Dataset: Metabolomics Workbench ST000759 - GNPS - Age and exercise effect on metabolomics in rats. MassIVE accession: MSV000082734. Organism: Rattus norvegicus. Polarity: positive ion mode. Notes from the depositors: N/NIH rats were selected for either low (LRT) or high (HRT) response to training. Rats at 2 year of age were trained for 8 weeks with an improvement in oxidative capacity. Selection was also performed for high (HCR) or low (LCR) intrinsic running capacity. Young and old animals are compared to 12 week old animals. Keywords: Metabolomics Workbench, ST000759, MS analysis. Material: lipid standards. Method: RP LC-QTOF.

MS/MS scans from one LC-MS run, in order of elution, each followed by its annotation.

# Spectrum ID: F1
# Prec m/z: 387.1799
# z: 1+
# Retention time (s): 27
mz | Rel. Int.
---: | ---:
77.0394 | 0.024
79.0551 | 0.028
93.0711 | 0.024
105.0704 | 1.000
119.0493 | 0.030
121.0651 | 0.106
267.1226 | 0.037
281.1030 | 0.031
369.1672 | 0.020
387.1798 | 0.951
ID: Ion C22H27O6+, likely [M+H]+ of C22H26O6; structure open.
Candidates for C22H26O6 [M+H]+, with the chance of each: Cc1ccc(C2OC3COC(c4ccc(C)cc4)OC3C(C(O)CO)O2)cc1, p=51% | Cc1ccc(C2OCC(C3OC(c4ccc(C)cc4)OC3C(O)CO)O2)cc1, p=5% | Cc1ccc(C2OCC(C(O)C(O)C3COC(c4ccc(C)cc4)O3)O2)cc1, p=4% | not listed, p=40%
Peak assignments: 105.0704 C8H9+ | 121.0651 C8H9O+ | 387.1798 C22H27O6+ (precursor)

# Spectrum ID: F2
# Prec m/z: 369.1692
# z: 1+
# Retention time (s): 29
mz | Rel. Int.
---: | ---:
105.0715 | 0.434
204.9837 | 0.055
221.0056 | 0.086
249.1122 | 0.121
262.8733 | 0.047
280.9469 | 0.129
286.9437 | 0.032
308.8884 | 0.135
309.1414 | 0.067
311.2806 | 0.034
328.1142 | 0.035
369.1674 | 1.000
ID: Composition C22H25O5+; not identified further. Another ion of the same compound would help confirm this.
Peak assignments: 105.0715 C8H9+ | 249.1122 C14H17O4+ | 369.1674 C22H25O5+ (precursor)

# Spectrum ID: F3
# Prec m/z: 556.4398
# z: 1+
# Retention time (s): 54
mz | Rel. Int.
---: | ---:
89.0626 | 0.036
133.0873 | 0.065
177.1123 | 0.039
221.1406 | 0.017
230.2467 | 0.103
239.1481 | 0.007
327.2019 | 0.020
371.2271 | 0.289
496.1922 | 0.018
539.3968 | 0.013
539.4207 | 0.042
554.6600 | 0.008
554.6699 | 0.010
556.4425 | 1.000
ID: Composition C28H62NO9+; not identified further. Likely class: Organooxygen compounds.
Peak assignments: 133.0873 C6H13O3+ | 177.1123 C8H17O4+ | 221.1406 C10H21O5+ | 230.2467 C14H32NO+ | 327.2019 C14H31O8+ | 371.2271 C16H35O9+ | 539.4207 C28H59O9+ | 556.4425 C28H62NO9+ (precursor)

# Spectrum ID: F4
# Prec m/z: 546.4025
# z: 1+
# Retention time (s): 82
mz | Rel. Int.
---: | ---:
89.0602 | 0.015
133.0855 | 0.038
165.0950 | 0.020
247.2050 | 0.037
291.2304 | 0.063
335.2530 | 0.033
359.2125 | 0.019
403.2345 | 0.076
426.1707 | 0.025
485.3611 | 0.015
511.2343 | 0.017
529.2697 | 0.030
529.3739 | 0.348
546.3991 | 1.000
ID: Ion C29H56NO8+, likely [M+NH4]+ of C29H52O8; structure open.
Candidates for C29H52O8 [M+NH4]+, with the chance of each: CCCCCCCCCc1ccc(OCCOCCOCCOCCOCCOCCOCCO)cc1, p=49% | CCCCCCC(C)(C)c1ccc(OCCOCCOCCOCCOCCOCCOCCO)cc1, p=9% | CCCCCCCCCc1ccccc1OCCOCCOCCOCCOCCOCCOCCO, p=8% | not listed, p=34%
Peak assignments: 247.2050 C17H27O+ | 291.2304 C19H31O2+ | 403.2345 C20H35O8+ | 529.3739 C29H53O8+ | 546.3991 C29H56NO8+ (precursor)

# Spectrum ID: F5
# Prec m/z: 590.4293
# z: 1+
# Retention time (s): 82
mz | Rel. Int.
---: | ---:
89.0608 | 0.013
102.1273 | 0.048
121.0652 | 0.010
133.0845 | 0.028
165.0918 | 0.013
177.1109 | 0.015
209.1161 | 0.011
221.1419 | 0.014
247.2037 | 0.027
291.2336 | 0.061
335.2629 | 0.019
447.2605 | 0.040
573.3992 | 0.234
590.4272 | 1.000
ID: Composition C31H60NO9+; not identified further.
Peak assignments: 121.0652 C8H9O+ | 165.0918 C10H13O2+ | 209.1161 C12H17O3+ | 247.2037 C17H27O+ | 291.2336 C19H31O2+ | 447.2605 C22H39O9+ | 573.3992 C31H57O9+ | 590.4272 C31H60NO9+ (precursor)

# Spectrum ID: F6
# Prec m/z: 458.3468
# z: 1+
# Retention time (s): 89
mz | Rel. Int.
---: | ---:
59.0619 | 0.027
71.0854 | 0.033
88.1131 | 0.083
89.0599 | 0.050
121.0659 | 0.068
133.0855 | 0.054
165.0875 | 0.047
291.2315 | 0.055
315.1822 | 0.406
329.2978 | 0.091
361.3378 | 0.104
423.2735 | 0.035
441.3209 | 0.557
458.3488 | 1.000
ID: Ion C25H48NO6+, likely [M+NH4]+ of C25H44O6; structure open.
Candidates for C25H44O6 [M+NH4]+, with the chance of each: CCCCCCC(C)(C)c1ccc(OCCOCCOCCOCCOCCO)cc1, p=50% | CCCCCCCCCc1ccc(OCCOCCOCCOCCOCCO)cc1, p=6% | CCC(C)CCC(CC)c1ccc(OCCOCCOCCOCCOCCO)cc1, p=4% | CCCCCC(C)(CC)c1ccc(OCCOCCOCCOCCOCCO)cc1, p=4% | not listed, p=36%
Peak assignments: 71.0854 C5H11+ | 121.0659 C8H9O+ | 315.1822 C16H27O6+ | 441.3209 C25H45O6+ | 458.3488 C25H48NO6+ (precursor)

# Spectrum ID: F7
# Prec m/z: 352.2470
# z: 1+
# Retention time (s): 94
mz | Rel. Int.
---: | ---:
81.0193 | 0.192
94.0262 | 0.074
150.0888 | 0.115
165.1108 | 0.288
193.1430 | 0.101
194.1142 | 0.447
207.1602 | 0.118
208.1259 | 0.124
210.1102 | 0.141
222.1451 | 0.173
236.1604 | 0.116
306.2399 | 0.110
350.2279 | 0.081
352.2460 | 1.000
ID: Composition C18H35NNaO4+; not identified further. Another ion of the same compound would help confirm this.
Peak assignments: 81.0193 CH5O4+ | 94.0262 C3H5NNaO+ | 150.0888 C7H13NNaO+ | 165.1108 C7H17O4+ | 193.1430 C9H21O4+ | 194.1142 C9H17NNaO2+ | 207.1602 C10H23O4+ | 210.1102 C9H17NNaO3+ | 222.1451 C11H21NNaO2+ | 236.1604 C12H23NNaO2+ | 306.2399 C17H33NNaO2+ | 352.2460 C18H35NNaO4+ (precursor)

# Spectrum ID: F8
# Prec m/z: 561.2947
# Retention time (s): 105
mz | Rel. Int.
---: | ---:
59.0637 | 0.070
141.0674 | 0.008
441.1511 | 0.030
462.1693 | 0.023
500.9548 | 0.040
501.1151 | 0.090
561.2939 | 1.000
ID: Unassigned.

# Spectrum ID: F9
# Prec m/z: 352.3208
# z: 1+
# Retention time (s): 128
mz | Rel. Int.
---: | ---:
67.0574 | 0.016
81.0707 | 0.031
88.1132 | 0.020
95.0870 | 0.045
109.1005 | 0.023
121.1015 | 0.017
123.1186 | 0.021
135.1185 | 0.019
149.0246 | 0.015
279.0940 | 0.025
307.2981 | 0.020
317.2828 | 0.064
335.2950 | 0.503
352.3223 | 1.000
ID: Composition C22H42NO2+; not identified further.
Peak assignments: 81.0707 C6H9+ | 88.1132 C5H14N+ | 95.0870 C7H11+ | 109.1005 C8H13+ | 123.1186 C9H15+ | 307.2981 C21H39O+ | 317.2828 C22H37O+ | 335.2950 C22H39O2+ | 352.3223 C22H42NO2+ (precursor)

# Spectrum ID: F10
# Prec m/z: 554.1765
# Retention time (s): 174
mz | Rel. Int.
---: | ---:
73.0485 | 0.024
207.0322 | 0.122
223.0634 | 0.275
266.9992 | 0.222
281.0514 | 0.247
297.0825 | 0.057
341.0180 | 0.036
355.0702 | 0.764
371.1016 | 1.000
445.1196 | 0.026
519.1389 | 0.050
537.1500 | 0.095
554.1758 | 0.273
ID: Unknown.

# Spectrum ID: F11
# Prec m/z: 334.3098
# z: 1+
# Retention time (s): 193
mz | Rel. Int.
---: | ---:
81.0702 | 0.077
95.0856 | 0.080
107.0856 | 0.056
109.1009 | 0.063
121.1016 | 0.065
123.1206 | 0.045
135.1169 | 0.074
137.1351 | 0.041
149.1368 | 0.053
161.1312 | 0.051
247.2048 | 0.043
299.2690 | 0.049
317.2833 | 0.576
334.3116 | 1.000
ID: Composition C22H40NO+; not identified further.
Peak assignments: 81.0702 C6H9+ | 95.0856 C7H11+ | 107.0856 C8H11+ | 109.1009 C8H13+ | 121.1016 C9H13+ | 135.1169 C10H15+ | 161.1312 C12H17+ | 247.2048 C17H27O+ | 317.2833 C22H37O+ | 334.3116 C22H40NO+ (precursor)

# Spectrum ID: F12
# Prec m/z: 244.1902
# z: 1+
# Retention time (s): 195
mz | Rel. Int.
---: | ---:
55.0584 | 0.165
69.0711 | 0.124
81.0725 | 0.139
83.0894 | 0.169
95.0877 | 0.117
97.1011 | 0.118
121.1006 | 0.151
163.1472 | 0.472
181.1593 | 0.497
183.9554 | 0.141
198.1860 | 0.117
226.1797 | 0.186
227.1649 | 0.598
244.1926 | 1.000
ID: Composition C13H26NO3+; not identified further.
Peak assignments: 69.0711 C5H9+ | 97.1011 C7H13+ | 121.1006 C9H13+ | 163.1472 C12H19+ | 181.1593 C12H21O+ | 198.1860 C12H24NO+ | 226.1797 C13H24NO2+ | 227.1649 C13H23O3+ | 244.1926 C13H26NO3+ (precursor)
